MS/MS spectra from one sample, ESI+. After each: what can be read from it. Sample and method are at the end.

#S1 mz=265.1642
strong (>30%): 115.0753 [C6H11O2+] 73.0286 [C3H5O2+]
medium (5-30%): 159.1016 [C8H15O3+] 99.0440 [C5H7O2+] 89.0597 [C4H9O2+]
weak (<5%): 133.0859 116.0786 87.0441 71.0494
Annotation: Composition C12H25O6+; not identified further. RT = 1.8 min

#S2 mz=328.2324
strong (>30%): 311.2056 [C14H31O7+] 133.0859 99.0804 [C6H11O+] 89.0597 [C4H9O2+]
medium (5-30%): 293.1949 [C14H29O6+] 195.1226 [C8H19O5+] 177.1121 [C8H17O4+] 87.0441 [C4H7O2+] 81.0700 [C6H9+] 73.0286 [C3H5O2+]
weak (<5%): 312.2090 283.1749 151.0963 134.0894 117.0908 107.0703 [C4H11O3+] 90.0629 69.0701
Annotation: Likely formula C14H30O7 ([M+NH4]+, ion C14H34NO7+). RT = 1.9 min.
Chance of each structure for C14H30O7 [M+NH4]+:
  CCC(CO)(CO)COCCOCCOCCOCCO (0.30)
  CC(O)COC(C)COCCOCCOCCOCCO (in silico) (0.03)
  CCCOCC(O)COCCOCCOCCOCCO (in silico) (0.03)
  none of these (0.64)

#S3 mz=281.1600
strong (>30%): 127.0754 [C7H11O2+] 99.0440 [C5H7O2+] 89.0598 [C4H9O2+] 87.0441 [C4H7O2+]
medium (5-30%): 263.1490 [C12H23O6+] 219.1226 [C10H19O5+] 175.0965 [C8H15O4+] 157.0862 133.0861 129.0909 [C7H13O2+] 117.0910 [C6H13O2+] 107.0703 [C4H11O3+] 103.0391 [C4H7O3+] 85.0648 [C5H9O+] 73.0286 [C3H5O2+] 60.0812 59.0608 55.0547 [C4H7+]
Annotation: Likely formula C12H24O7 ([M+H]+, ion C12H25O7+). RT = 1.8 min

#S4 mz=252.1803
strong (>30%): 133.0859 129.0910 [C7H13O2+]
medium (5-30%): 217.1435 [C11H21O4+] 151.0965 [C6H15O4+] 127.0753 [C7H11O2+] 89.0597 [C4H9O2+] 87.0441 [C4H7O2+] 85.0649 [C5H9O+] 73.0286 [C3H5O2+] 57.0703 [C4H9+]
weak (<5%): 235.1538 [C11H23O5+] 130.0943 128.0786 99.0440
Annotation: Likely formula C11H22O5 ([M+NH4]+, ion C11H26NO5+). Class: Organooxygen compounds. RT = 1.9 min.
Chance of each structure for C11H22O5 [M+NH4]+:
  2-[2-(2-hydroxyethoxy)ethoxy]ethyl 2-methylbutanoate, CCC(C)C(=O)OCCOCCOCCO (0.06)
  CC(C)C(=O)COCCOCCOCCO (in silico) (0.05)
  none of these (0.89)

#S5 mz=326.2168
strong (>30%): 115.0754 [C6H11O2+] 99.0440 [C5H7O2+]
medium (5-30%): 159.1016 [C8H15O3+] 133.0859 89.0597 [C4H9O2+] 87.0441 [C4H7O2+] 73.0287 [C3H5O2+]
weak (<5%): 195.1226 177.1122 175.0964 157.0858 127.0754 116.0785 103.0389 71.0494
Annotation: Likely formula C14H28O7 ([M+NH4]+, ion C14H32NO7+). RT = 2.0 min.
Chance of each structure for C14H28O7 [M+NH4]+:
  CC(=O)CCOCCOCCOCCOCCOCCO (0.41)
  C=COCCOCCOCCOCCOCCOCCO (0.26)
  CCCC(=O)OCCOCCOCCOCCOCCO (0.03)
  none of these (0.30)

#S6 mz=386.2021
strong (>30%): 99.0440 [C5H7O2+] 87.0441 [C4H7O2+]
medium (5-30%): 323.1696 [C14H27O8+] 305.1591 [C14H25O7+] 205.1072 [C9H17O5+] 175.0964 [C8H15O4+] 161.0810 [C7H13O4+] 133.0859 131.0702 [C6H11O3+] 117.0546 [C5H9O3+] 113.0595 [C6H9O2+] 103.0753 [C5H11O2+] 103.0390 [C4H7O3+] 89.0597 [C4H9O2+] 73.0287 [C3H5O2+] 59.0496 [C3H7O+]
weak (<5%): 293.1587 [C13H25O7+] 249.1331 [C11H21O6+]
Annotation: Likely formula C15H28O10 ([M+NH4]+, ion C15H32NO10+). RT = 1.9 min

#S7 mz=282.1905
strong (>30%): 115.0753 [C6H11O2+]
medium (5-30%): 159.1015 133.0858 89.0597 [C4H9O2+] 73.0286 [C3H5O2+]
weak (<5%): 247.1538 [C12H23O5+] 116.0786 71.0494
Annotation: Likely formula C12H24O6 ([M+NH4]+, ion C12H28NO6+). RT = 1.8 min.
Chance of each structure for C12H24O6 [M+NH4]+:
  2-[2-[2-(2-hydroxyethoxy)ethoxy]ethoxy]ethyl butanoate, CCCC(=O)OCCOCCOCCOCCO (0.26)
  CC(=O)CCOCCOCCOCCOCCO (0.13)
  CC(C)C(=O)OCCOCCOCCOCCO (0.13)
  none of these (0.48)

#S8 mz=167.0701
strong (>30%): 123.0440 [C7H7O2+] 95.0491 [C6H7O+]
medium (5-30%): 167.0703 [precursor] 84.9598
weak (<5%): 124.0473
Annotation: Composition C9H11O3+; not identified further. May be an in-source fragment. RT = 1.8 min

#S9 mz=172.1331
strong (>30%): 109.1012 [C8H13+] 67.0546 [C5H7+]
medium (5-30%): 155.1067 [C9H15O2+] 137.0961 [C9H13O+] 119.0855 [C9H11+] 95.0855 [C7H11+] 83.0856 [C6H11+]
weak (<5%): 172.1333 [precursor] 150.0142 111.0804 110.1045 93.0699 91.0541 85.0648 81.0700 [C6H9+] 71.0494 59.0496 [C3H7O+] 55.0547
Annotation: Composition C9H18NO2+; not identified further. RT = 2.0 min

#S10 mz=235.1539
strong (>30%): 129.0909 [C7H13O2+] 89.0597 [C4H9O2+]
medium (5-30%): 151.0965 [C6H15O4+] 133.0858 87.0441 [C4H7O2+] 85.0648 [C5H9O+] 73.0286 [C3H5O2+] 57.0703 [C4H9+]
weak (<5%): 130.0944 67.0544
Annotation: Composition C11H23O5+; not identified further. RT = 1.9 min

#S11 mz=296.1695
strong (>30%): 115.0753 [C6H11O2+] 103.0389 [C4H7O3+] 89.0597 [C4H9O2+] 87.0441 [C4H7O2+] 74.0967
medium (5-30%): 296.1701 [precursor] 279.1433 [C12H23O7+] 269.1591 [C11H25O7+] 261.1328 [C12H21O6+] 251.1488 [C11H23O6+] 191.0914 [C8H15O5+] 177.1121 [C8H17O4+] 175.0965 [C8H15O4+] 147.0652 [C6H11O4+] 133.0858 131.0702 [C6H11O3+] 99.0439 [C5H7O2+] 73.0287 [C3H5O2+]
Annotation: Composition C12H26NO7+; not identified further. RT = 1.8 min

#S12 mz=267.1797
strong (>30%): 143.1067 [C8H15O2+] 99.0804 [C6H11O+] 89.0597 [C4H9O2+] 87.0441 [C4H7O2+] 81.0700 [C6H9+] 73.0286 [C3H5O2+] 69.0702 [C5H9+]
medium (5-30%): 267.1799 [precursor] 187.1328 [C10H19O3+] 165.1121 [C7H17O4+] 161.1172 [C8H17O3+] 131.1067 [C7H15O2+] 107.0702 [C4H11O3+] 103.0753 [C5H11O2+] 83.0856 [C6H11+] 71.0494 [C4H7O+] 57.0339 [C3H5O+] 55.0547 [C4H7+]
Annotation: Composition C12H27O6+; not identified further. RT = 1.8 min

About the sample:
Source given for the study: environmental samples
Acquired on: Q Exactive
Preparation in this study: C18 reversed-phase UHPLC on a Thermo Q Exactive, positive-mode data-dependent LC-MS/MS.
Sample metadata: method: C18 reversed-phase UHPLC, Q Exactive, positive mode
Project: EMP 500 Metabolomics
